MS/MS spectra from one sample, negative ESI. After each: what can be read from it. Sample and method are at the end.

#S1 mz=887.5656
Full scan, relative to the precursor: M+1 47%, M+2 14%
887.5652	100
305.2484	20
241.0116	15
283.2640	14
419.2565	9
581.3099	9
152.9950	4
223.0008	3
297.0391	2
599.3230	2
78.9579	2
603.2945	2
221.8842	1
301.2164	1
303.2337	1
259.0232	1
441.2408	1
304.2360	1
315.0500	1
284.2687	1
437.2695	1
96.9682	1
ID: Head-group and chain ions give phosphatidylinositol: PI 18:0_20:3, C47H85O13P, [M-H]-. Double-bond positions are not determined. RT 571 s. Energy setting: 25.

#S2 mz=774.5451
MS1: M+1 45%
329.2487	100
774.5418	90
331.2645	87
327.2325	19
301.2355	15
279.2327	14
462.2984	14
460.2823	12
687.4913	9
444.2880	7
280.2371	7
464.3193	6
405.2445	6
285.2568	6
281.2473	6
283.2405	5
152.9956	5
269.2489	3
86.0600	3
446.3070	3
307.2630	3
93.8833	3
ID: Ion C45H77NO7P-, likely [M-H]- of C45H78NO7P; structure open. Likely class: Glycerophospholipids. Estimated probability 0.94. RT 574 s. Energy setting: 25.

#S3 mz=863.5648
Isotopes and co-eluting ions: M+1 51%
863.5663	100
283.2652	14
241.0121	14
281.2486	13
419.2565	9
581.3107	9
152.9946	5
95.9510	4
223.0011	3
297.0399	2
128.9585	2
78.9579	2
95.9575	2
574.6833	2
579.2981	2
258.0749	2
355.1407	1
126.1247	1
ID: Fragments: 281.2486 C18H33O2-, 241.0121 C6H10O8P-. Lipid: PI 18:0_18:1 (C45H85O13P, [M-H]-). RT 575 s. Energy setting: 25.

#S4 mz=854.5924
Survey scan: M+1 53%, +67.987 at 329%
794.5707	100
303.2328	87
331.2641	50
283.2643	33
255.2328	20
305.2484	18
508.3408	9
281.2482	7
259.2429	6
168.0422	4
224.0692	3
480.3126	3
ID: Lipid: PC 38:4 (C46H84NO8P, [M+HCOO]-). Only the total of carbons and double bonds is known. RT 574 s. Energy setting: 25.

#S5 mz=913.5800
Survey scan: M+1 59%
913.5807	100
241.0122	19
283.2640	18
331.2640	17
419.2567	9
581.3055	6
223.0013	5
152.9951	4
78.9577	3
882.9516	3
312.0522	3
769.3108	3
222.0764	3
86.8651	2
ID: Peaks explained: 331.2640 C22H35O2-, 283.2640 C18H35O2-, 241.0122 C6H10O8P-. Head-group and chain ions give phosphatidylinositol: PI 18:0_22:4, C49H87O13P, [M-H]-. RT 571 s. Energy setting: 25.

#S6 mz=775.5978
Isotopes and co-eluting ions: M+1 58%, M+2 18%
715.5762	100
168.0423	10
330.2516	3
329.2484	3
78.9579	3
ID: Lipid: SM 36:1;O2 (C41H83N2O6P, [M+HCOO]-). Only the total of carbons and double bonds is known. RT 575 s. Energy setting: 25.

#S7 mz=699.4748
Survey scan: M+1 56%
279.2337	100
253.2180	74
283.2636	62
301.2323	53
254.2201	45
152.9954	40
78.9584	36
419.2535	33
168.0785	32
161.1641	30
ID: Unassigned. RT 576 s. Energy setting: 25.

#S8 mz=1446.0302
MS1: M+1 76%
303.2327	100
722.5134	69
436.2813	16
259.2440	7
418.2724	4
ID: Unknown. RT 572 s. Energy setting: 25.

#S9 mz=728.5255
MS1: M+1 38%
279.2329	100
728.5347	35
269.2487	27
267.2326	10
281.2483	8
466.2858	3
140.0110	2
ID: Head-group and chain ions give phosphatidylethanolamine: PE 17:0_18:2, C40H76NO8P, [M-H]-. Double-bond positions are not determined. RT 572 s. Energy setting: 25.

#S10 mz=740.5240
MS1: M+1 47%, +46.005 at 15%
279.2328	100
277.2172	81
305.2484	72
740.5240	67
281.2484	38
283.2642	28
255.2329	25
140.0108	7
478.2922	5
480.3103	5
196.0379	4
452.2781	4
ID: Level 3: PE 36:3 | C41H76NO8P | [M-H]-. RT 571 s. Energy setting: 25.

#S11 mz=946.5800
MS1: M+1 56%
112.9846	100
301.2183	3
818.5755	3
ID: The ion is C50H86NNaO12P-. Another ion of the same compound would help confirm this. Estimated probability 0.95. RT 573 s. Energy setting: 25.

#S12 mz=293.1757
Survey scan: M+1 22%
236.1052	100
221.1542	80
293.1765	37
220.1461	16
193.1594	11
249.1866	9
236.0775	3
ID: Fragments: 249.1866 C16H25O2-, 221.1542 C14H21O2-, 193.1594 C13H21O-. The ion is C17H25O4-. Estimated probability 1.00. RT 568 s. Energy setting: 25.

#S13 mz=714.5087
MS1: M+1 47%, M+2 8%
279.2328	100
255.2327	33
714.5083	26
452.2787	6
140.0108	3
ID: Peaks explained: 452.2787 C21H43NO7P-, 279.2328 C18H31O2-, 255.2327 C16H31O2-. Fragments are those of a phosphatidylethanolamine. Mass fits PE 16:0_18:2, C39H74NO8P, as [M-H]-. RT 574 s. Energy setting: 25.

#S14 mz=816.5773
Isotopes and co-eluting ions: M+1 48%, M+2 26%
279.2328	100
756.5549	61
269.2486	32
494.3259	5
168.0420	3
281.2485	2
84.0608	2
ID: Peaks explained: 756.5549 C42H79NO8P-, 494.3259 C24H49NO7P-, 279.2328 C18H31O2-, 269.2486 C17H33O2-. phosphatidylcholine; PC 17:0_18:2; C43H82NO8P; [M+HCOO]-. Double-bond positions are not determined. RT 570 s. Energy setting: 25.

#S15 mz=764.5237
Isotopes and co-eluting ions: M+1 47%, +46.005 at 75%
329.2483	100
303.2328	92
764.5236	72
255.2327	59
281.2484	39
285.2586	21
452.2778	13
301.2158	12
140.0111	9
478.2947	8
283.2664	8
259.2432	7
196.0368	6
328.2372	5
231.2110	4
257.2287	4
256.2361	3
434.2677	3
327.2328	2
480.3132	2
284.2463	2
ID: Assigned ions: 329.2483 C22H33O2-, 303.2328 C20H31O2-, 281.2484 C18H33O2-, 255.2327 C16H31O2-. Level 3: PE 38:5 | C43H76NO8P | [M-H]-. RT 576 s. Energy setting: 25.

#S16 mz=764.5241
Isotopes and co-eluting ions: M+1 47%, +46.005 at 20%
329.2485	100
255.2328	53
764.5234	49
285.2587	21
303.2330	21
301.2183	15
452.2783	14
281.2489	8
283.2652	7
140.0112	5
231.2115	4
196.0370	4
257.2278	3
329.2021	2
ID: Level 3: PE 16:0_22:5 | C43H76NO8P | [M-H]-. RT 569 s. Energy setting: 25.

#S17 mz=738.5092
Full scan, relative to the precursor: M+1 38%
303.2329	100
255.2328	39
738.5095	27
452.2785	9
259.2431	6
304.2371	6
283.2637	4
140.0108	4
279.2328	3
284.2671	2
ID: Fragments are those of a phosphatidylethanolamine. Mass fits PE 16:0_20:4, C41H74NO8P, as [M-H]-. Double-bond positions are not determined. RT 570 s. Energy setting: 25.

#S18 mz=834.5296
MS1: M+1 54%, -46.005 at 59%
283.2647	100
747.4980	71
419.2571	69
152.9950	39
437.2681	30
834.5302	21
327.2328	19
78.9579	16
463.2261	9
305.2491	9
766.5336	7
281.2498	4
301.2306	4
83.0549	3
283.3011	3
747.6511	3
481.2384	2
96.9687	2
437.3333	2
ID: Fragments are those of a phosphatidylserine. Mass fits PS 40:6, C46H78NO10P, as [M-H]-. Only the total of carbons and double bonds is known. RT 576 s. Energy setting: 25.

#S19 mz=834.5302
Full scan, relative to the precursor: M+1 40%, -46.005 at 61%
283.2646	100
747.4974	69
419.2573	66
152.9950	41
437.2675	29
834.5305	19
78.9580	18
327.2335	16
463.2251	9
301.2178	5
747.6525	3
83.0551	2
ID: [M-H]- of PS 18:0_22:6, C46H78NO10P (rule-based lipid annotation). Chain lengths come from the fragments; sn-positions and double-bond positions are open. RT 569 s. Energy setting: 25.

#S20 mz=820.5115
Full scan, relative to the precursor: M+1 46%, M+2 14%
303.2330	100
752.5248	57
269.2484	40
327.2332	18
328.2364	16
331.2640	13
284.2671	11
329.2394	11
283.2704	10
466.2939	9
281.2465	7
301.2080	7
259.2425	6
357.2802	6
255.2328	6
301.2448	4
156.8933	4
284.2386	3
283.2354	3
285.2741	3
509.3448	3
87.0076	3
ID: Not annotated. RT 575 s. Energy setting: 25.

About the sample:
Sample origin: Mus musculus
Acquired on: Thermo Q Exactive Plus Orbitrap
Run details: treatment: 24 h fasting then N-acetylcysteine; time: 3 h NAC; material: liver; method: negative mode, reversed phase C18; genotype: wild type; chromatography: Reversed phase; ACQUITY UPLC CSH C18 (100 x 2.1mm,1.7um)
Data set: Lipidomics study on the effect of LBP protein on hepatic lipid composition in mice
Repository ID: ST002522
